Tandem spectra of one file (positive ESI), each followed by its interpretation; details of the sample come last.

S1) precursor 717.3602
[60.0449,6] = C2H6NO+|[70.0654,69] = C4H8N+|[72.0811,57] = C4H10N+|[74.0605,5] = C3H8NO+|[84.0446,17] = C4H6NO+|[84.0809,21] = C5H10N+|[86.0965,100] = C5H12N+|[87.0554,7] = C3H7N2O+|[87.1000,13]|[101.0711,15] = C4H9N2O+|[102.0551,15] = C4H8NO2+|[104.0530,15]|[110.0714,13] = C5H8N3+|[120.0809,38] = C8H10N+|[129.1021,15] = C6H13N2O+|[136.0757,26] = C8H10NO+|[159.0917,5] = C10H11N2+|[187.1075,6] = C8H15N2O3+|[215.1395,5] = C10H19N2O3+|[229.1543,13] = C11H21N2O3+|[333.0642,6]|[407.2042,21]
Call: Ion C36H50N6NaO8+, likely [M+Na]+ of C36H50N6O8; structure open. Likely class: Polypeptides. Another ion of the same compound would help confirm this. (p = 0.90). RT = 3.6 min

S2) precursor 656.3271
[70.0654,24] = C4H8N+|[72.0810,28] = C4H10N+|[74.0603,13] = C3H8NO+|[84.0446,10] = C4H6NO+|[84.0810,10] = C5H10N+|[86.0965,79] = C5H12N+|[101.0711,7] = C4H9N2O+|[102.0549,10] = C4H8NO2+|[110.0715,9] = C5H8N3+|[120.0808,100] = C8H10N+|[129.1022,7] = C6H13N2O+|[136.0755,11] = C8H10NO+|[159.0916,11] = C10H11N2+|[166.0862,10] = C9H12NO2+|[173.1287,8] = C8H17N2O2+|[187.1441,57] = C9H19N2O2+|[213.0874,10] = C9H13N2O4+|[215.1393,30] = C10H19N2O3+|[249.1232,31] = C13H17N2O3+|[277.1181,40] = C14H17N2O4+|[360.1549,24] = C18H22N3O5+|[378.1662,20] = C18H24N3O6+
Call: Ion C33H46N5O9+, likely [M+H]+ of C33H45N5O9; structure open. Likely class: Carboxylic acids and derivatives. (p = 0.98). RT = 3.6 min.
Chance of each structure for C33H45N5O9 [M+H]+: 0.07 CCC(C)C(NC(=O)C(NC(=O)C(CCC(=O)O)NC(=O)C(N)Cc1ccccc1)C(C)O)C(=O)NC(Cc1ccccc1)C(=O)O (in silico); 0.06 CC(C)CC(NC(=O)C(NC(=O)C(CCC(=O)O)NC(=O)C(N)Cc1ccccc1)C(C)O)C(=O)NC(Cc1ccccc1)C(=O)O (in silico); 0.87 not listed

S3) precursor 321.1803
[55.0548,9] = C4H7+|[83.0857,18] = C6H11+|[86.0965,5] = C5H12N+|[108.0808,61] = C7H10N+|[120.0809,4]|[126.0914,39] = C7H12NO+ (C10H13NO3 lost)|[134.0966,4]|[136.0756,19] = C8H10NO+ (C9H15NO3 lost)|[150.0914,86] = C9H12NO+ (C8H13NO3 lost)|[151.0949,3]|[168.1020,100] = C9H14NO2+ (C8H11NO2 lost)|[169.1054,4]|[178.0863,61] = C10H12NO2+ (C7H13NO2 lost)|[179.0896,4]|[196.0969,30] = C10H14NO3+ (C7H11NO lost)|[233.1657,5] = C14H21N2O+ (C3H4O3 lost)|[261.1595,4] = C15H21N2O2+ (C2H4O2 lost)|[275.1753,32] = C16H23N2O2+ (CH2O2 lost)|[285.1595,3]|[293.1853,8] = C16H25N2O3+ (CO lost)|[303.1698,30] = C17H23N2O3+ (H2O lost)|[321.1820,8] = precursor
Call: Ion C17H25N2O4+, likely [M+H]+ of C17H24N2O4; structure open. (p = 0.92). RT = 3.6 min

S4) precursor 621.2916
[70.0654,17] = C4H8N+|[72.0811,17] = C4H10N+|[86.0965,35] = C5H12N+|[120.0808,20] = C8H10N+|[140.0706,66] = C7H10NO2+|[148.0757,71] = C9H10NO+|[164.0707,65] = C9H10NO2+|[166.0863,85] = C9H12NO2+|[287.1387,52] = C16H19N2O3+|[291.1711,13] = C16H23N2O3+|[297.1229,31] = C17H17N2O3+|[311.1383,100] = C18H19N2O3+|[312.1448,23] = C15H22NO6+|[313.1535,68] = C18H21N2O3+|[337.1180,38] = C19H17N2O4+|[338.1255,26]|[339.1341,47] = C19H19N2O4+|[436.2228,32] = C25H30N3O4+ (C8H11NO4 lost)|[452.2186,62] = C25H30N3O5+ (C8H11NO3 lost)|[462.2024,41] = C26H28N3O5+ (C7H13NO3 lost)|[577.3014,14] = C32H41N4O6+ (CO2 lost)|[603.2801,14] = C33H39N4O7+ (H2O lost)
Call: Ion C33H41N4O8+, likely [M+H]+ of C33H40N4O8; structure open. Likely class: Tetrapyrroles and derivatives. (p = 0.98). RT = 3.7 min

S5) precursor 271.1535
[81.0700,9] = C6H9+ (C8H14O5 lost)|[93.0699,10] = C7H9+ (C7H14O5 lost)|[95.0855,8] = C7H11+ (C7H12O5 lost)|[105.0700,13] = C8H9+ (C6H14O5 lost)|[107.0855,12] = C8H11+ (C6H12O5 lost)|[119.0858,7] = C9H11+ (C5H12O5 lost)|[121.0648,7] = C8H9O+ (C6H14O4 lost)|[121.1011,10] = C9H13+ (C5H10O5 lost)|[123.1168,17] = C9H15+ (C5H8O5 lost)|[139.0755,8] = C8H11O2+ (C6H12O3 lost)|[147.1169,65] = C11H15+ (C3H8O5 lost)|[165.1275,100] = C11H17O+ (C3H6O4 lost)|[166.1309,7]|[175.1116,7] = C12H15O+ (C2H8O4 lost)|[183.1380,17] = C11H19O2+ (C3H4O3 lost)|[189.1276,9] = C13H17O+ (CH6O4 lost)|[193.1226,13] = C12H17O2+ (C2H6O3 lost)|[207.1379,6] = C13H19O2+ (CH2O2 + H2O lost)|[217.1226,13] = C14H17O2+ (3 H2O lost)|[229.1437,36] = C12H21O4+ (C2H2O lost)|[235.1320,13] = C14H19O3+ (2 H2O lost)|[253.1434,21] = C14H21O4+ (H2O lost)
Call: The ion is C14H23O5+. (p = 1.00). RT = 3.7 min

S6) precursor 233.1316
[57.0703,34] = C4H9+ (C6H12N2O2S lost)|[72.0448,7] = C3H6NO+ (C7H15NOS lost)|[78.0376,6] = C2H8NS+ (C8H13NO2 lost)|[84.9598,2]|[85.0649,25] = C5H9O+ (C5H12N2OS lost)|[86.0965,9] = C5H12N+ (C5H9NO2S lost)|[102.0374,9] = C4H8NS+ (C6H13NO2 lost)|[105.0699,2]|[114.0375,5] = C5H8NS+ (C5H13NO2 lost)|[114.0915,8] = C6H12NO+ (C4H9NOS lost)|[131.0638,10] = C5H11N2S+ (C5H10O2 lost)|[132.0476,17] = C5H10NOS+ (C5H11NO lost)|[149.0743,49] = C5H13N2OS+ (C5H8O lost)|[156.1021,100] = C8H14NO2+ (C2H7NS lost)|[157.1060,2]|[210.9517,3]|[233.1327,12] = precursor
Call: Ion C10H21N2O2S+, likely [M+H]+ of C10H20N2O2S; structure open. Likely class: Carboxylic acids and derivatives. (p = 0.99). RT = 3.7 min.
Chance of each structure for C10H20N2O2S [M+H]+: 0.15 CCC(C)C(=O)NCCC(=O)NCCS (in silico); 0.85 not listed

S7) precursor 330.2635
[57.0704,61] = C4H9+|[60.0449,42] = C2H6NO+|[67.0547,51] = C5H7+|[69.0703,40] = C5H9+|[79.0544,36] = C6H7+|[81.0700,62] = C6H9+|[82.0654,48] = C5H8N+|[84.0809,42] = C5H10N+|[86.0965,43] = C5H12N+|[91.0542,54] = C7H7+|[93.0699,55] = C7H9+|[95.0857,48] = C7H11+|[99.0806,41] = C6H11O+|[105.0701,38] = C8H9+|[107.0858,50] = C8H11+|[109.1014,48] = C8H13+|[121.1011,68] = C9H13+|[125.0963,48] = C8H13O+|[276.2320,40] = C18H30NO+ (3 H2O lost)|[277.2159,51] = C18H29O2+ (2 H2O + NH3 lost)|[294.2424,100] = C18H32NO2+ (2 H2O lost)|[312.2525,39] = C18H34NO3+ (H2O lost)
Call: Ion C18H36NO4+, likely [M+H]+ of C18H35NO4; structure open. (p = 0.95). RT = 3.8 min

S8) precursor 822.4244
[70.0654,10] = C4H8N+|[72.0811,9] = C4H10N+|[86.0965,88] = C5H12N+|[88.0396,4] = C3H6NO2+|[110.0714,4] = C5H8N3+|[120.0808,43] = C8H10N+|[129.1024,4] = C6H13N2O+|[136.0757,3]|[183.1135,7] = C9H15N2O2+|[201.1234,100] = C9H17N2O3+|[202.1266,4]|[229.1184,48] = C10H17N2O4+|[233.1646,20] = C14H21N2O+|[261.1599,13] = C15H21N2O2+|[326.1350,4]|[344.1456,63]|[345.1489,4]|[376.1862,9] = C19H26N3O5+|[429.2353,5]|[446.1937,3]|[457.2297,13]|[604.2942,4]
Call: Ion C38H60N7O13+, likely [M+H]+ of C38H59N7O13; structure open. (p = 0.95). RT = 3.8 min

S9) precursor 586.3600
[70.0654,100] = C4H8N+|[72.0810,9] = C4H10N+|[84.0445,2]|[84.0808,4] = C5H10N+|[86.0965,46] = C5H12N+|[89.0597,5]|[98.0604,3]|[120.0808,38] = C8H10N+|[126.0555,4] = C6H8NO2+|[129.1021,2]|[133.0861,4]|[183.1492,28] = C10H19N2O+|[211.1441,28] = C11H19N2O2+|[217.1339,8] = C13H17N2O+|[229.1547,73] = C11H21N2O3+|[230.1572,2]|[245.1292,5] = C14H17N2O2+|[358.2145,10]|[376.2235,8] = C20H30N3O4+|[586.3586,6] = precursor
Call: Ion C31H48N5O6+, likely [M+H]+ of C31H47N5O6; structure open. (p = 0.98). RT = 3.8 min

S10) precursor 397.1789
[72.0447,13] = C3H6NO+|[78.0374,7] = C2H8NS+|[88.0216,4] = C3H6NS+|[91.0542,31] = C7H7+|[102.0372,10] = C4H8NS+|[114.0372,9] = C5H8NS+|[120.0478,7] = C4H10NOS+|[120.0808,17] = C8H10N+|[131.0636,10] = C5H11N2S+|[132.0478,14] = C5H10NOS+|[142.0864,5] = C7H12NO2+|[148.0757,12] = C9H10NO+|[149.0744,47] = C5H13N2OS+|[159.0588,10] = C6H11N2OS+|[184.0969,4] = C9H14NO3+|[190.0863,100] = C11H12NO2+|[191.0896,5]|[196.0793,5] = C10H14NOS+|[267.1160,86] = C13H19N2O2S+ (C6H10O3 lost)|[268.1190,7]|[379.1690,36] = C19H27N2O4S+ (H2O lost)|[380.1722,5]
Call: Ion C19H29N2O5S+, likely [M+H]+ of C19H28N2O5S; structure open. (p = 0.98). RT = 3.9 min.
Chance of each structure for C19H28N2O5S [M+H]+: 0.24 CC(C)(CO)C(O)C(=O)NCCC(=O)NCCSC(=O)Cc1ccccc1 (in silico); 0.76 not listed

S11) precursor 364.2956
[69.0704,2] = C5H9+|[81.0702,4] = C6H9+|[83.0606,2] = C4H7N2+|[84.0808,1]|[85.0649,1]|[86.0965,3] = C5H12N+|[93.0700,2] = C7H9+|[95.0603,8] = C5H7N2+|[95.0856,3] = C7H11+|[109.0760,1]|[156.1021,4] = C8H14NO2+|[233.1322,2]|[301.2633,2] = C20H33N2+ (CH5NO2 lost)|[317.2585,14] = C20H33N2O+ (CH5NO lost)|[328.2753,4] = C21H34N3+ (2 H2O lost)|[329.2581,10] = C21H33N2O+ (H2O + NH3 lost)|[335.2691,37] = C20H35N2O2+ (CH3N lost)|[336.2720,5]|[346.2859,4] = C21H36N3O+ (H2O lost)|[347.2693,25] = C21H35N2O2+ (NH3 lost)|[348.2732,3]|[364.2962,100] = precursor
Call: The ion is C21H38N3O2+. (p = 0.99). RT = 3.9 min

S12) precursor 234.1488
[56.9653,4]|[59.0497,3] = C3H7O+ (C11H13NO lost)|[81.0703,4] = C6H9+ (C8H11NO2 lost)|[84.0808,3] = C5H10N+ (C9H10O2 lost)|[93.0702,4] = C7H9+ (C7H11NO2 lost)|[95.0856,6] = C7H11+ (C7H9NO2 lost)|[105.0701,3] = C8H9+ (C6H11NO2 lost)|[107.0856,5] = C8H11+ (C6H9NO2 lost)|[117.9975,4]|[145.1008,6] = C11H13+ (C3H7NO2 lost)|[148.0758,25] = C9H10NO+ (C5H10O lost)|[156.1021,7] = C8H14NO2+ (C6H6 lost)|[162.0931,4]|[176.1071,24] = C11H14NO+ (C3H6O lost)|[188.1077,4] = C12H14NO+ (C2H6O lost)|[190.1234,3] = C12H16NO+ (C2H4O lost)|[190.1602,5] = C13H20N+ (CO2 lost)|[192.1381,24] = C12H18NO+ (C2H2O lost)|[210.9501,8]|[216.1389,27] = C14H18NO+ (H2O lost)|[228.9625,5]|[234.1491,100] = precursor
Call: The ion is C14H20NO2+. (p = 0.99). RT = 3.9 min

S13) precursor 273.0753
[56.9653,5]|[81.0698,5]|[95.0492,13] = C6H7O+ (C9H6O4 lost)|[95.0857,13]|[105.0705,4] = C8H9+ (C7H4O5 lost)|[107.0492,40] = C7H7O+ (C8H6O4 lost)|[120.0802,4]|[123.0441,100] = C7H7O2+ (C8H6O3 lost)|[145.1013,4]|[148.0765,5]|[151.0389,30] = C8H7O3+ (C7H6O2 lost)|[153.0185,14] = C7H5O4+ (C8H8O lost)|[173.1332,4]|[179.0339,59] = C9H7O4+ (C6H6O lost)|[214.1098,4]|[223.1172,22]|[227.0709,18] = C14H11O3+ (CH2O2 lost)|[232.1226,28]|[232.9276,6]|[241.1275,27]|[255.0644,31] = C15H11O4+ (H2O lost)|[273.0754,88] = precursor
Call: Ion C15H13O5+, likely [M+H]+ of C15H12O5; structure open. (p = 0.94). RT = 3.9 min.
Chance of each structure for C15H12O5 [M+H]+: 0.52 BIDD:ER0071, O=C1c2c(O)cc(O)cc2OCC1c1ccc(O)cc1; 0.18 6-Hydroxydihydrodaidzein, O=C1c2cc(O)c(O)cc2OCC1c1ccc(O)cc1; 0.05 8-Hydroxydihydrodaidzein, O=C1c2ccc(O)c(O)c2OCC1c1ccc(O)cc1; 0.04 7,8-dihydroxy-3-(4-hydroxyphenyl)-3,4-dihydrochromen-2-one, O=C1Oc2c(ccc(O)c2O)CC1c1ccc(O)cc1; 0.21 not listed

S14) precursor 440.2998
[70.0656,8]|[81.0699,15] = C6H9+|[84.0810,47]|[86.0965,21]|[95.0855,19] = C7H11+|[107.0855,17] = C8H11+|[130.0861,37]|[133.1015,8] = C10H13+|[137.0600,8] = C8H9O2+|[145.0288,16] = C9H5O2+|[147.1142,17]|[177.0548,100] = C10H9O3+|[183.1166,8] = C14H15+|[209.1329,8] = C16H17+|[243.1379,8]|[265.1553,28]|[323.2374,16] = C23H31O+ (CH11NO5 lost)|[333.2231,29]|[351.2327,53] = C24H31O2+ (H11NO4 lost)|[369.2435,56] = C24H33O3+ (H9NO3 lost)|[387.2533,28] = C24H35O4+ (2 H2O + NH3 lost)|[405.2641,23] = C24H37O5+ (H2O + NH3 lost)
Call: The ion is C24H42NO6+. Likely class: Steroids and steroid derivatives. (p = 0.92). RT = 4.0 min

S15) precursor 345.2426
[81.0700,18] = C6H9+|[105.0699,13] = C8H9+|[107.0856,16] = C8H11+|[109.1012,16] = C8H13+|[119.0854,13] = C9H11+|[121.1010,21] = C9H13+|[133.1013,15] = C10H13+|[135.1168,14] = C10H15+|[145.1011,18] = C11H13+|[147.1168,25] = C11H15+ (C11H18O3 lost)|[159.1169,37] = C12H15+ (C10H18O3 lost)|[161.1327,23] = C12H17+ (C10H16O3 lost)|[173.1328,21] = C13H17+ (C9H16O3 lost)|[185.1323,14] = C14H17+ (C8H16O3 lost)|[253.1950,72] = C19H25+ (C3H8O3 lost)|[271.2054,15] = C19H27O+ (C3H6O2 lost)|[281.2254,14] = C21H29+ (CH2O2 + H2O lost)|[299.2364,19] = C21H31O+ (CH2O2 lost)|[309.2204,16] = C22H29O+ (2 H2O lost)|[327.2316,100] = C22H31O2+ (H2O lost)|[328.2358,15]|[345.2450,15] = precursor
Call: The ion is C22H33O3+. (p = 1.00). RT = 4.0 min.
Chance of each structure: 0.17 Dinorhyocholic acid, CC(C(=O)O)C1CCC2C3C(O)C(O)C4CC(O)CCC4(C)C3CCC12C as [M+H-2H2O]+; 0.09 CC1C(=O)OC2CC3C4CCC5CC6OC6CC5(C)C4CCC3(C)C21 as [M+H]+; 0.07 CC1C(=O)OC2CC3C4CCC5CC(O)C(O)CC5(C)C4CCC3(C)C21 as [M+H-H2O]+; 0.04 CC(C(=O)O)C1CCC2C3CC(=O)C45CC4CCC5(C)C3CCC12C as [M+H]+; 0.04 CC1C(=O)OC2CC3C4CCC5CC(=O)CCC5(C)C4CCC3(C)C21 as [M+H]+; 0.59 not listed

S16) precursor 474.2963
[70.0655,10] = C4H8N+|[72.0810,4] = C4H10N+|[79.0544,3] = C6H7+|[81.0701,3] = C6H9+|[83.0604,4] = C4H7N2+|[84.0808,6] = C5H10N+|[86.0967,13] = C5H12N+|[93.0699,6] = C7H9+|[95.0603,7] = C5H7N2+|[95.0856,3] = C7H11+|[107.0854,9] = C8H11+|[109.1009,4] = C8H13+|[110.0714,80] = C5H8N3+|[112.0863,6] = C5H10N3+|[119.0851,6] = C9H11+|[121.1013,4] = C9H13+|[133.1010,4] = C10H13+|[156.0771,29] = C6H10N3O2+|[159.1170,6] = C12H15+|[162.1123,3] = C7H16NO3+|[428.2903,21] = C25H38N3O3+ (CH2O2 lost)|[474.2969,100] = precursor
Call: The ion is C26H40N3O5+. (p = 0.97). RT = 4.0 min

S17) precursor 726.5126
[70.0654,41] = C4H8N+|[72.0811,76] = C4H10N+|[84.0810,10] = C5H10N+|[86.0966,80] = C5H12N+|[104.0530,5]|[120.0809,20] = C8H10N+|[136.0759,10] = C8H10NO+|[157.1336,64] = C8H17N2O+|[169.1335,14] = C9H17N2O+|[171.1494,17] = C9H19N2O+|[185.1286,100] = C9H17N2O2+|[185.1644,29] = C10H21N2O+|[199.1441,23] = C10H19N2O2+|[213.1595,35] = C11H21N2O2+|[231.1700,9] = C11H23N2O3+|[239.1753,18] = C13H23N2O2+|[284.1967,83] = C14H26N3O3+|[312.2279,21] = C16H30N3O3+|[355.2712,10] = C18H35N4O3+|[383.2657,57]|[397.2825,16]|[496.3500,23] = C25H46N5O5+
Call: Ion C36H68N7O8+, likely [M+H]+ of C36H67N7O8; structure open. Likely class: Carboxylic acids and derivatives. (p = 0.97). RT = 4.1 min

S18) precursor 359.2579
[81.0700,26] = C6H9+|[93.0698,16] = C7H9+|[95.0854,21] = C7H11+|[105.0698,15] = C8H9+|[107.0856,23] = C8H11+|[109.1011,25] = C8H13+|[119.0857,14] = C9H11+|[121.1012,24] = C9H13+|[133.1013,18] = C10H13+|[135.1165,14] = C10H15+|[145.1010,16] = C11H13+|[147.1168,23] = C11H15+|[159.1170,47] = C12H15+|[161.1325,32] = C12H17+ (C11H18O3 lost)|[173.1326,17] = C13H17+ (C10H18O3 lost)|[185.1322,11] = C14H17+ (C9H18O3 lost)|[199.1480,15] = C15H19+ (C8H16O3 lost)|[281.2259,21] = C21H29+ (C2H6O3 lost)|[323.2355,22] = C23H31O+ (2 H2O lost)|[341.2477,100] = C23H33O2+ (H2O lost)|[342.2521,18]|[359.2619,13] = precursor
Call: The ion is C23H35O3+. Likely class: Steroids and steroid derivatives. (p = 1.00). RT = 4.1 min.
Chance of each structure: 0.44 Norhyocholic acid, CC(CC(=O)O)C1CCC2C3C(O)C(O)C4CC(O)CCC4(C)C3CCC12C as [M+H-2H2O]+; 0.06 CC12CCC(O)CC1=CCC1C2CCC2(C)C(C3COC(=O)C3)CCC12 as [M+H]+; 0.50 not listed

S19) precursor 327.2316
[81.0700,34] = C6H9+|[93.0699,22] = C7H9+|[95.0855,24] = C7H11+|[105.0699,19] = C8H9+|[107.0854,24] = C8H11+|[109.1012,18] = C8H13+|[119.0859,18] = C9H11+|[121.1013,44] = C9H13+|[125.0961,17] = C8H13O+|[135.1170,19] = C10H15+ (C12H16O2 lost)|[145.1011,30] = C11H13+ (C11H18O2 lost)|[147.1170,25] = C11H15+ (C11H16O2 lost)|[159.1170,40] = C12H15+ (C10H16O2 lost)|[171.1167,21] = C13H15+ (C9H16O2 lost)|[173.1326,21] = C13H17+ (C9H14O2 lost)|[253.1955,100] = C19H25+ (C3H6O2 lost)|[273.1869,17]|[280.1904,23]|[281.2259,23] = C21H29+ (CH2O2 lost)|[291.1960,25]|[309.2199,19] = C22H29O+ (H2O lost)|[327.2308,98] = precursor
Call: The ion is C22H31O2+. (p = 0.99). RT = 4.1 min

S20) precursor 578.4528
[70.0655,5] = C4H8N+|[72.0811,43] = C4H10N+|[84.0810,2] = C5H10N+|[86.0964,10] = C5H12N+|[100.0757,51] = C5H10NO+|[112.0760,4] = C6H10NO+|[112.1120,2] = C7H14N+|[114.0914,4] = C6H12NO+|[120.0810,4] = C8H10N+|[170.1653,5] = C9H20N3+|[171.1490,18] = C9H19N2O+|[188.1754,8] = C9H22N3O+|[319.2430,6]|[337.2530,2]|[394.3093,13] = C24H42O4+•|[412.3216,4]|[507.3936,2] = C33H51N2O2+ (H9NO3 lost)|[524.4214,16] = C33H54N3O2+ (3 H2O lost)|[525.4237,2]|[542.4313,17] = C33H56N3O3+ (2 H2O lost)|[560.4448,11] = C33H58N3O4+ (H2O lost)|[578.4536,100] = precursor
Call: Ion C33H60N3O5+, likely [M+H]+ of C33H59N3O5; structure open. Likely class: Steroids and steroid derivatives. (p = 0.99). RT = 4.1 min.
Chance of each structure for C33H59N3O5 [M+H]+: 0.11 N-acetyl-spermidine-CA, CC(=O)NCCCCNCCCNC(=O)CCC(C)C1CCC2C3C(O)CC4CC(O)CCC4(C)C3CC(O)C12C; 0.09 CC(=O)NCCCNCCCCNC(=O)CCC(C)C1CCC2C3C(O)CC4CC(O)CCC4(C)C3CC(O)C12C (in silico); 0.09 CC(=O)NCCCCNCCCNC(=O)CCC(C)C1CCC2C3C(O)C(O)C4CC(O)CCC4(C)C3CCC12C; 0.71 not listed
